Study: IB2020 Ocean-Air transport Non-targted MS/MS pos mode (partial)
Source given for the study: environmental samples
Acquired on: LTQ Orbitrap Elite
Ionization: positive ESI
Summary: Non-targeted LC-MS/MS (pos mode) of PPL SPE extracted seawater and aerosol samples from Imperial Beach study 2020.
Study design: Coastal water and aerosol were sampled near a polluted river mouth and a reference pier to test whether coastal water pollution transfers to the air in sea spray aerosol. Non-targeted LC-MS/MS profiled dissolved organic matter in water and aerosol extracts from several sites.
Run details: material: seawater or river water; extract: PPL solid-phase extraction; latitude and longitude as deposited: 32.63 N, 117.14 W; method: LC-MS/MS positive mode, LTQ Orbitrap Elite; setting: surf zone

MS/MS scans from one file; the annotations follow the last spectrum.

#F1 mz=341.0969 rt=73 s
243.1198,5 [C10H20NaO5+] 261.1296,78 [C10H22NaO6+] 295.0942,2 295.1297,4 305.1131,3 323.0868,34 323.1234,9 341.0968,100 [C10H23NaO9P+ (precursor)]
#F2 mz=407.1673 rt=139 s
87.0435,4 [C4H7O2+] 89.0592,96 [C4H9O2+] 107.0697,7 [C4H11O3+] 124.9993,100 [C2H6O4P+] 133.0854,87 143.0100,5 [C2H8O5P+] 169.0255,88 [C4H10O5P+] 177.1116,14 [C8H17O4+] 187.0360,5 [C4H12O6P+] 213.0515,21 [C6H14O6P+] 231.0618,10 [C6H16O7P+] 257.0776,18 [C8H18O7P+] 261.1300,14 275.0871,6 [C8H20O8P+] 275.1095,31 301.1037,10 [C10H22O8P+] 319.1107,3 361.1387,3 363.1422,4 389.1326,7 390.1142,3
#F3 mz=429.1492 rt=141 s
98.9837,4 230.0869,4 239.1038,3 245.1123,55 269.1153,2 331.1708,6 [C14H28NaO7+] 349.1820,72 [C14H30NaO8+] 365.0988,3 365.1354,4 383.1171,3 393.1277,4 411.1382,38 [C14H29NaO10P+] 429.1457,100 [C14H31NaO11P+ (precursor)]
#F4 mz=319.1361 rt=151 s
230.1533,1 231.0832,1 [C8H16NaO6+] 258.1477,1 275.1095,2 [C10H20NaO7+] 301.1160,1 319.1349,100 [C12H24NaO8+ (precursor)]
#F5 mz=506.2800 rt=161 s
89.0591,64 [C4H9O2+] 107.0697,6 [C4H11O3+] 133.0853,100 177.1113,33 [C8H17O4+] 195.1222,3 221.1371,5 [C10H21O5+] 239.1477,8 [C10H23O6+] 283.1742,7 [C12H27O7+] 327.2000,64 [C14H31O8+]
#F6 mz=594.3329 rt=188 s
87.0438,4 89.0591,64 [C4H9O2+] 107.0699,6 [C4H11O3+] 131.0704,3 133.0852,100 177.1113,28 [C8H17O4+] 221.1378,5 [C10H21O5+] 239.1481,3 327.2007,4 371.2266,4 [C16H35O9+] 415.2512,10 [C18H39O10+]
#F7 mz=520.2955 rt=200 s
87.0439,5 [C4H7O2+] 89.0591,70 [C4H9O2+] 101.0596,3 107.0702,5 [C4H11O3+] 130.0856,3 131.0701,4 133.0853,100 134.0900,4 177.1115,34 [C8H17O4+] 221.1390,4 239.1493,4 283.1755,7 327.2011,11 371.2262,29 [C16H35O9+] 446.1474,3 457.1563,5 460.1690,3 474.1760,5 484.1628,7 502.1711,11 502.2073,5
#F8 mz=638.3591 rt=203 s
87.0435,5 [C4H7O2+] 89.0591,74 [C4H9O2+] 107.0697,6 [C4H11O3+] 131.0697,4 133.0853,100 134.0887,6 177.1114,30 [C8H17O4+] 221.1376,4 459.2785,5 [C20H43O11+]
#F9 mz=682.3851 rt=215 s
87.0434,7 [C4H7O2+] 89.0592,75 [C4H9O2+] 107.0697,6 [C4H11O3+] 131.0698,3 133.0854,100 175.0953,3 177.1116,28 [C8H17O4+] 221.1372,4 [C10H21O5+]
#F10 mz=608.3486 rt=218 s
87.0435,5 [C4H7O2+] 89.0591,64 [C4H9O2+] 107.0696,6 [C4H11O3+] 131.0697,5 [C6H11O3+] 133.0853,100 177.1114,31 [C8H17O4+] 221.1380,4 [C10H21O5+] 459.2773,8 [C20H43O11+]
#F11 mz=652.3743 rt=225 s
87.0438,6 [C4H7O2+] 89.0591,71 [C4H9O2+] 107.0699,5 [C4H11O3+] 131.0701,5 [C6H11O3+] 133.0853,100 177.1116,33 [C8H17O4+] 221.1381,5 [C10H21O5+] 283.1732,4 [C12H27O7+] 437.2009,3
#F12 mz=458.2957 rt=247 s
87.0435,100 [C4H7O2+] 89.0591,18 [C4H9O2+] 131.0696,6 [C6H11O3+] 133.0854,24 177.1112,6 [C8H17O4+] 219.1210,4
#F13 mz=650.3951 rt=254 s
87.0434,23 [C4H7O2+] 89.0591,81 [C4H9O2+] 90.0624,4 99.0436,3 103.0383,80 [C4H7O3+] 103.0746,3 107.0694,9 [C4H11O3+] 131.0696,12 [C6H11O3+] 133.0853,100 134.0885,6 143.0699,6 [C7H11O3+] 147.0646,11 [C6H11O4+] 163.0956,5 [C7H15O4+] 175.0957,9 [C8H15O4+] 177.1114,22 [C8H17O4+] 207.1215,4 [C9H19O5+]
#F14 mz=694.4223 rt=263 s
87.0435,21 [C4H7O2+] 89.0592,73 [C4H9O2+] 99.0435,6 [C5H7O2+] 101.0594,4 [C5H9O2+] 103.0385,33 [C4H7O3+] 107.0698,8 [C4H11O3+] 113.0594,7 [C6H9O2+] 131.0696,7 [C6H11O3+] 133.0854,100 143.0698,14 [C7H11O3+] 147.0646,6 [C6H11O4+] 175.0961,8 [C8H15O4+] 177.1116,24 [C8H17O4+]
#F15 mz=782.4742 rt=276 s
73.0643,4 [C4H9O+] 87.0434,32 [C4H7O2+] 89.0591,91 [C4H9O2+] 103.0384,100 [C4H7O3+] 103.0747,5 [C5H11O2+] 104.1059,3 107.0694,11 [C4H11O3+] 131.0698,13 [C6H11O3+] 133.0853,93 134.0878,5 147.0649,15 [C6H11O4+] 163.0949,7 [C7H15O4+] 175.0955,8 [C8H15O4+] 177.1111,17 [C8H17O4+] 198.1651,3 207.1213,5 [C9H19O5+] 299.2425,3 349.1792,5 [C23H25O3+] 481.2555,5
#F16 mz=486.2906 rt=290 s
89.0592,10 [C4H9O2+] 133.0853,12 143.0697,4 [C7H11O3+] 169.0854,13 [C9H13O3+] 187.0959,100 [C9H15O4+] 231.1219,21 [C11H19O5+] 275.1480,19 319.1738,6
#F17 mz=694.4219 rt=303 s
87.0435,100 [C4H7O2+] 89.0591,45 [C4H9O2+] 99.0436,6 [C5H7O2+] 103.0380,4 [C4H7O3+] 107.0697,3 111.0434,9 [C6H7O2+] 115.0751,4 131.0694,8 [C6H11O3+] 133.0853,46 143.0695,12 [C7H11O3+] 173.0804,7 [C8H13O4+] 177.1113,8 [C8H17O4+]
#F18 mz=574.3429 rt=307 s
89.0592,20 [C4H9O2+] 99.0433,4 133.0853,25 143.0698,6 [C7H11O3+] 155.0698,5 [C8H11O3+] 166.1219,16 [C10H16NO+] 169.0852,15 [C9H13O3+] 177.1120,6 [C8H17O4+] 187.0957,100 [C9H15O4+] 213.1119,4 231.1217,28 [C11H19O5+] 275.1476,26 [C13H23O6+] 319.1733,10
#F19 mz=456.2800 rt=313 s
89.0589,6 [C4H9O2+] 133.0857,8 142.0858,3 155.1057,4 [C9H15O2+] 157.0848,4 201.1114,100 [C10H17O4+] 245.1376,20 [C12H21O5+] 289.1634,16 333.1923,6 421.2397,5 438.1498,6 438.2659,10 456.2792,31 [C20H42NO10+ (precursor)]
#F20 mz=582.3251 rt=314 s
62.9992,23 [C2H4Cl+] 87.0434,11 [C4H7O2+] 89.0592,90 [C4H9O2+] 107.0251,100 [C4H8ClO+] 107.0695,8 [C4H11O3+] 117.0903,6 [C6H13O2+] 125.0355,6 [C4H10ClO2+] 130.0854,8 131.0693,7 [C6H11O3+] 133.0853,95 151.0513,80 [C6H12ClO2+] 167.1058,4 [C10H15O2+] 169.0615,5 [C6H14ClO3+] 177.1118,21 [C8H17O4+] 184.0725,7 [C6H15ClNO3+] 195.0771,29 [C8H16ClO3+] 195.1004,6 [C11H15O3+] 211.0941,14
#F21 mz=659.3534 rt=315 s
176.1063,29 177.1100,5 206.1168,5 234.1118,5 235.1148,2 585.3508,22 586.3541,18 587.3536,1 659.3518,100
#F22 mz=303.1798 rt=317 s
97.1006,4 [C7H13+] 125.0955,8 [C8H13O+] 189.1116,4 197.1165,22 [C11H17O3+] 215.1269,100 [C11H19O4+] 259.1529,25 [C13H23O5+] 303.1802,39 [C15H27O6+ (precursor)]

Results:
F1 (341.0969): Likely formula C10H23O9P ([M+Na]+, ion C10H23NaO9P+). This ion alone may not settle the call.
F2 (407.1673): Likely formula C14H31O11P ([M+H]+, ion C14H32O11P+). Likely class: Organic phosphoric acids and derivatives. (p = 0.96).
Possible structures for C14H31O11P [M+H]+ (probability): O=P(O)(O)OCCOCCOCCOCCOCCOCCOCCO (in silico) (0.20) | none of these (0.80)
F3 (429.1492): Likely formula C14H31O11P ([M+Na]+, ion C14H31NaO11P+). This ion alone may not settle the call. (p = 0.92)
F4 (319.1361): The ion is C12H24NaO8+.
F5 (506.2800): Likely formula C20H40O13 ([M+NH4]+, ion C20H44NO13+). Likely class: Organooxygen compounds. (p = 0.96).
Possible structures for C20H40O13 [M+NH4]+ (probability): OCCOCCOCCOCCOCCOCCOCCOC1OC(CO)C(O)C(O)C1O (in silico) (0.20) | none of these (0.80)
F6 (594.3329): Likely formula C24H48O15 ([M+NH4]+, ion C24H52NO15+).
Possible structures for C24H48O15 [M+NH4]+ (probability): OCCOCCOCCOCCOCCOCCOCCOCCOCCOC1OC(CO)C(O)C(O)C1O (in silico) (0.21) | none of these (0.79)
F7 (520.2955): Likely formula C21H42O13 ([M+NH4]+, ion C21H46NO13+).
Possible structures for C21H42O13 [M+NH4]+ (probability): OCCOCCOCCOCCOCCOCCOCCOCCOC1OCC(O)C(O)C1O (in silico) (0.10) | OCCOCCOCCOCCOCCOCCOCCOCCOC1OC(CO)C(O)C1O (in silico) (0.05) | none of these (0.85)
F8 (638.3591): Likely formula C26H52O16 ([M+NH4]+, ion C26H56NO16+). (p = 0.97).
Possible structures for C26H52O16 [M+NH4]+ (probability): OCCOCCOCCOCCOCCOCCOCCOCCOCCOCCOC1OC(CO)C(O)C(O)C1O (in silico) (0.18) | OCCOCCOCCOCCOCCOCCOCCOCCOCCOCCOCC1OC(O)C(O)C(O)C1O (0.04) | none of these (0.78)
F9 (682.3851): Likely formula C28H56O17 ([M+NH4]+, ion C28H60NO17+). Likely class: Organooxygen compounds. (p = 0.94).
Possible structures for C28H56O17 [M+NH4]+ (probability): OCCOCCOCCOCCOCCOCCOCCOCCOCCOCCOCCOC1OC(CO)C(O)C(O)C1O (in silico) (0.16) | none of these (0.84)
F10 (608.3486): Likely formula C25H50O15 ([M+NH4]+, ion C25H54NO15+). Likely class: Organooxygen compounds.
Possible structures for C25H50O15 [M+NH4]+ (probability): OCCOCCOCCOCCOCCOCCOCCOCCOCCOCCOC1OCC(O)C(O)C1O (in silico) (0.13) | OCCOCCOCCOCCOCCOCCOCCOCCOCCOCCOC1OC(CO)C(O)C1O (in silico) (0.06) | O=C(O)OCCOCCOCCOCCOCCOCCOCCOCCOCCOCCOCCOCCO (0.04) | none of these (0.77)
F11 (652.3743): Likely formula C27H54O16 ([M+NH4]+, ion C27H58NO16+). Likely class: Organooxygen compounds. (p = 0.94).
Possible structures for C27H54O16 [M+NH4]+ (probability): OCCOCCOCCOCCOCCOCCOCCOCCOCCOCCOCCOC1OCC(O)C(O)C1O (in silico) (0.13) | OCCOCCOCCOCCOCCOCCOCCOCCOCCOCCOCCOC1OC(CO)C(O)C1O (in silico) (0.03) | COC(=O)C(O)C(O)COCCOCCOCCOCCOCCOCCOCCOCCOCCOCCOCCO (in silico) (0.03) | none of these (0.81)
F12 (458.2957): Likely formula C20H40O10 ([M+NH4]+, ion C20H44NO10+).
Possible structures (probability): CCOCCOCCOCCOCCOCCOCCOCCOCCOC(C)=O as [M+NH4]+ (0.10) | NCCOCCOCCOCCOCCOCCOCCOCCOCCOCCO as [M+H]+ (0.04) | none of these (0.86)
F13 (650.3951): Likely formula C28H56O15 ([M+NH4]+, ion C28H60NO15+). Likely class: Carboxylic acids and derivatives.
Possible structures for C28H56O15 [M+NH4]+ (probability): CCOC(=O)COCCOCCOCCOCCOCCOCCOCCOCCOCCOCCOCCOCCO (in silico) (0.06) | COC(=O)CCOCCOCCOCCOCCOCCOCCOCCOCCOCCOCCOCCOCCO (0.04) | none of these (0.90)
F14 (694.4223): Likely formula C30H60O16 ([M+NH4]+, ion C30H64NO16+). Likely class: Carboxylic acids and derivatives. (p = 0.93).
Possible structures for C30H60O16 [M+NH4]+ (probability): CCOC(=O)COCCOCCOCCOCCOCCOCCOCCOCCOCCOCCOCCOCCOCCO (in silico) (0.11) | COCCOCCOCCOCCOCCOCCOCCOCCOCCOCCOCCOCCOCCOCC(=O)OC (0.04) | none of these (0.85)
F15 (782.4742): Likely formula C34H68O18 ([M+NH4]+, ion C34H72NO18+).
F16 (486.2906): Likely formula C21H40O11 ([M+NH4]+, ion C21H44NO11+).
Possible structures for C21H40O11 [M+NH4]+ (probability): O=C(O)CCCCCC(=O)OCCOCCOCCOCCOCCOCCOCCO (in silico) (0.16) | none of these (0.84)
F17 (694.4219): Likely formula C30H60O16 ([M+NH4]+, ion C30H64NO16+). (p = 0.96).
Possible structures for C30H60O16 [M+NH4]+ (probability): CC(=O)OCCOCCOCCOCCOCCOCCOCCOCCOCCOCCOCCOCCOCCOCCO (in silico) (0.18) | none of these (0.82)
F18 (574.3429): Likely formula C25H48O13 ([M+NH4]+, ion C25H52NO13+).
Possible structures for C25H48O13 [M+NH4]+ (probability): O=C(CCCCCC(=O)OCCOCCOCCOCCOCCO)OCCOCCOCCOCCO (in silico) (0.12) | O=C(O)CCCCCC(=O)OCCOCCOCCOCCOCCOCCOCCOCCOCCO (in silico) (0.05) | none of these (0.83)
F19 (456.2800): Likely formula C20H38O10 ([M+NH4]+, ion C20H42NO10+).
Possible structures for C20H38O10 [M+NH4]+ (probability): O=C(O)CCCCCCC(=O)OCCOCCOCCOCCOCCOCCO (in silico) (0.18) | none of these (0.82)
F20 (582.3251): Likely formula C24H49ClO12 ([M+NH4]+, ion C24H53ClNO12+). (p = 0.94).
Possible structures for C24H49ClO12 [M+NH4]+ (probability): OCCOCCOCCOCCOCCOCCOCCOCCOCCOCCOCCOCCCl (0.47) | none of these (0.53)
F21 (659.3534): No annotation.
F22 (303.1798): Likely formula C15H26O6 ([M+H]+, ion C15H27O6+).
Possible structures for C15H26O6 [M+H]+ (probability): O=C1CCCCCCCC(=O)OCCOCCOCCO1 (in silico) (0.17) | none of these (0.83)
